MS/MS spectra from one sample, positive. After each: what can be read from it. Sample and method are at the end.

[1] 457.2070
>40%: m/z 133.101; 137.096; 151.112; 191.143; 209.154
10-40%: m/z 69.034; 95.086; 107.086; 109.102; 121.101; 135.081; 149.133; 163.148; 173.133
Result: Peaks explained: 209.154 C13H21O2+, 191.143 C13H19O+. The ion is C22H33O10+. Confidence 0.95. CE 27.5.

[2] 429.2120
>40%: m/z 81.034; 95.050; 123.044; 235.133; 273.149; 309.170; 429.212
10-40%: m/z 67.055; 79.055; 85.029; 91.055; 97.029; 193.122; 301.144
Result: Fragment formulas: 309.170 C17H25O5+, 235.133 C14H19O3+, 123.044 C7H7O2+, 95.050 C6H7O+, 81.034 C5H5O+, 79.055 C6H7+. The ion is C21H33O9+. Confidence 0.96. CE 27.5.

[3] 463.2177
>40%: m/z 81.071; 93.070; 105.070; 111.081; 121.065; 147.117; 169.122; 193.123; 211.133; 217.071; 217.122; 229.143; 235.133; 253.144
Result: Fragments: 235.133 C14H19O3+, 211.133 C12H19O3+. Formula only (level 4): C21H34O11, [M+H]+. CE 27.5.

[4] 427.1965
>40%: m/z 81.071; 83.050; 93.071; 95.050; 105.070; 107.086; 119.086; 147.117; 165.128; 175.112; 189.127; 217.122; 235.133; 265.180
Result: C21H31O9+; most likely C21H30O9 as [M+H]+. No structure assigned. Confidence 0.82. CE 27.5.

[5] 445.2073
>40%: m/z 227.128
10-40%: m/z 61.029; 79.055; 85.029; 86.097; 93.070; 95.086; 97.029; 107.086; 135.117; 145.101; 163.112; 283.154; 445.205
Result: Main product ions: 283.154 C15H23O5+, 227.128 C12H19O4+, 163.112 C11H15O+, 135.117 C10H15+. Best formula C21H32O10 as [M+H]+; not identified further. CE 27.5.

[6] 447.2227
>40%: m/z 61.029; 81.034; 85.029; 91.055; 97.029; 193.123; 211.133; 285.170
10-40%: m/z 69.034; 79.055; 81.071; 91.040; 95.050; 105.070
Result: Fragment formulas: 285.170 C15H25O5+, 211.133 C12H19O3+, 193.123 C12H17O2+. The ion is C21H35O10+. Confidence 0.99. CE 27.5.

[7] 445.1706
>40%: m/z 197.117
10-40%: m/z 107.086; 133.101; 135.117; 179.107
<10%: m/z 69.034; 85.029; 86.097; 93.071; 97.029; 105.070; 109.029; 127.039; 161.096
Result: Main product ions: 197.117 C11H17O3+, 179.107 C11H15O2+. C20H29O11+; most likely C20H28O11 as [M+H]+. No structure assigned. Confidence 0.99. CE 27.5.
Structure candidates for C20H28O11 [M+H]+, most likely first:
0.11 CC1(C)CC(OC2OC(COC(=O)CC(=O)O)C(O)C(O)C2O)CC2(C)OC(=O)C=C12 (in silico)
0.89 none of these

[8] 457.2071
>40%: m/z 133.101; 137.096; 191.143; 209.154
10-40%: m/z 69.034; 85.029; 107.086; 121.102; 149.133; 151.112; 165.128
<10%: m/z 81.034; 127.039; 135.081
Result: Assigned ions: 209.154 C13H21O2+, 191.143 C13H19O+, 137.096 C9H13O+, 133.101 C10H13+. The ion is C22H33O10+. Confidence 1.00. CE 27.5.

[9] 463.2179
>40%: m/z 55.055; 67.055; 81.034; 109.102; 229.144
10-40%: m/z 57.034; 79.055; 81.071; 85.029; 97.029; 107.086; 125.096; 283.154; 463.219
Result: Peaks explained: 229.144 C12H21O4+, 109.102 C8H13+, 67.055 C5H7+, 55.055 C4H7+. The ion is C21H35O11+. Confidence 1.00. CE 27.5.

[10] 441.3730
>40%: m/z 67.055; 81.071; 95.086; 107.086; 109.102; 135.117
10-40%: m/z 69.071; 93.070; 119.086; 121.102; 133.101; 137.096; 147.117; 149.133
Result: Fragment formulas: 135.117 C10H15+, 109.102 C8H13+, 107.086 C8H11+, 95.086 C7H11+, 81.071 C6H9+, 67.055 C5H7+. The ion is C30H49O2+. Confidence 1.00. CE 27.5.
Structure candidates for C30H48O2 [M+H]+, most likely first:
0.08 allobetulone, CC1(C)CCC23CCC4(C)C(CCC5C6(C)CCC(=O)C(C)(C)C6CCC54C)C2C1OC3
0.04 Betulinaldehyde, C=C(C)C1CCC2(C=O)CCC3(C)C(CCC4C5(C)CCC(O)C(C)(C)C5CCC43C)C12
0.04 CC1(C)CCC23CCC4(C)C(CCC5C6(C)C(=O)CCC(C)(C)C6CCC54C)C2C1OC3
0.03 C=C(C=O)C1CCC2(C)CCC3(C)C(CCC4C5(C)CCC(O)C(C)(C)C5CCC43C)C12
0.81 none of these

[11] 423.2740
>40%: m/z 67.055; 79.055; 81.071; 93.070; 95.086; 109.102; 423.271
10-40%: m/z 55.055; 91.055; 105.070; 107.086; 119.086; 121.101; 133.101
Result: Fragment formulas: 81.071 C6H9+, 67.055 C5H7+. The ion is C24H39O6+. Confidence 0.99. CE 27.5.

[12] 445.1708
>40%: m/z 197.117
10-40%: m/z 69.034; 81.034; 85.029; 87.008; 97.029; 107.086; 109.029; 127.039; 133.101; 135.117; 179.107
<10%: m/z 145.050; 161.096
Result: Fragment formulas: 197.117 C11H17O3+, 127.039 C6H7O3+, 107.086 C8H11+, 85.029 C4H5O2+. C20H29O11+; most likely C20H28O11 as [M+H]+. No structure assigned. Confidence 0.98. CE 27.5.
Structure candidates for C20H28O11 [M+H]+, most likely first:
0.11 CC1(C)CC(OC2OC(COC(=O)CC(=O)O)C(O)C(O)C2O)CC2(C)OC(=O)C=C12 (in silico)
0.89 none of these

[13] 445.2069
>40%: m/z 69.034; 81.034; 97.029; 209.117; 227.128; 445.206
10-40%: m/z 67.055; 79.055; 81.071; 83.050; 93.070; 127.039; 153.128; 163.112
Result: Assigned ions: 97.029 C5H5O2+, 81.034 C5H5O+, 69.034 C4H5O+. The ion is C21H33O10+. Confidence 0.93. CE 27.5.

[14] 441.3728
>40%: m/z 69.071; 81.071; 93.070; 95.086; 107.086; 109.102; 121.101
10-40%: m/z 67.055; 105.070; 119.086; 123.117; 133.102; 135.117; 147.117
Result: Fragments: 109.102 C8H13+, 107.086 C8H11+, 95.086 C7H11+, 93.070 C7H9+, 81.071 C6H9+, 69.071 C5H9+. The ion is C30H49O2+. Confidence 1.00. CE 27.5.
Structure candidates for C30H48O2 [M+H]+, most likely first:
0.08 allobetulone, CC1(C)CCC23CCC4(C)C(CCC5C6(C)CCC(=O)C(C)(C)C6CCC54C)C2C1OC3
0.04 Betulinaldehyde, C=C(C)C1CCC2(C=O)CCC3(C)C(CCC4C5(C)CCC(O)C(C)(C)C5CCC43C)C12
0.04 CC1(C)CCC23CCC4(C)C(CCC5C6(C)C(=O)CCC(C)(C)C6CCC54C)C2C1OC3
0.03 C=C(C=O)C1CCC2(C)CCC3(C)C(CCC4C5(C)CCC(O)C(C)(C)C5CCC43C)C12
0.81 none of these

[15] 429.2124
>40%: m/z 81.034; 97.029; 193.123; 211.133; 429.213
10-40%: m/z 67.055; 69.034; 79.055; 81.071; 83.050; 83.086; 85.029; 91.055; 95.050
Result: Fragments: 211.133 C12H19O3+, 193.123 C12H17O2+, 97.029 C5H5O2+, 81.034 C5H5O+. The ion is C21H33O9+. Confidence 0.99. CE 27.5.

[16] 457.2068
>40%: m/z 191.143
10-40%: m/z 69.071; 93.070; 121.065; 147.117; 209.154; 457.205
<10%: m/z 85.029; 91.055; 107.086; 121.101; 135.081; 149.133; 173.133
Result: Fragment formulas: 191.143 C13H19O+, 147.117 C11H15+, 121.065 C8H9O+. The ion is C22H33O10+. Confidence 0.94. CE 27.5.

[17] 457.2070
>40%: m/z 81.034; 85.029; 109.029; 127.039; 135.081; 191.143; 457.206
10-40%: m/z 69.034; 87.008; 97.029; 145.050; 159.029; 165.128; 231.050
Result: Fragments: 191.143 C13H19O+, 127.039 C6H7O3+, 85.029 C4H5O2+. The ion is C22H33O10+. Confidence 0.97. CE 27.5.

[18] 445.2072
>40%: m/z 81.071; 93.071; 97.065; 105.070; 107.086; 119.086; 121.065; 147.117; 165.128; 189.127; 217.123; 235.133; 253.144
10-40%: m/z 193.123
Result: Peaks explained: 253.144 C14H21O4+, 235.133 C14H19O3+, 147.117 C11H15+. Best formula C21H32O10 as [M+H]+; not identified further. CE 27.5.

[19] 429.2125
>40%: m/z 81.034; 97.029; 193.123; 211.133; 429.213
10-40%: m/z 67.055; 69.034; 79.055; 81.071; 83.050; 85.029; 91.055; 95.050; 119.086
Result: Fragment formulas: 211.133 C12H19O3+, 193.123 C12H17O2+, 81.034 C5H5O+. The ion is C21H33O9+. Confidence 0.99. CE 27.5.

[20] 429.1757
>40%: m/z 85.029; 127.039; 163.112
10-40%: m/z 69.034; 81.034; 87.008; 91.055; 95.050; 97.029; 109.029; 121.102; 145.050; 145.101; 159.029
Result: Assigned ions: 163.112 C11H15O+, 127.039 C6H7O3+, 109.029 C6H5O2+, 85.029 C4H5O2+, 81.034 C5H5O+, 69.034 C4H5O+. C20H29O10+; most likely C20H28O10 as [M+H]+. No structure assigned. Confidence 0.93. CE 27.5.

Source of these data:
Source given for the study: Calystegia hederacea
MS platform: Q Exactive
Study: Reference metabolome of Calystegia hederacea, several tissues, redundant spectra removed
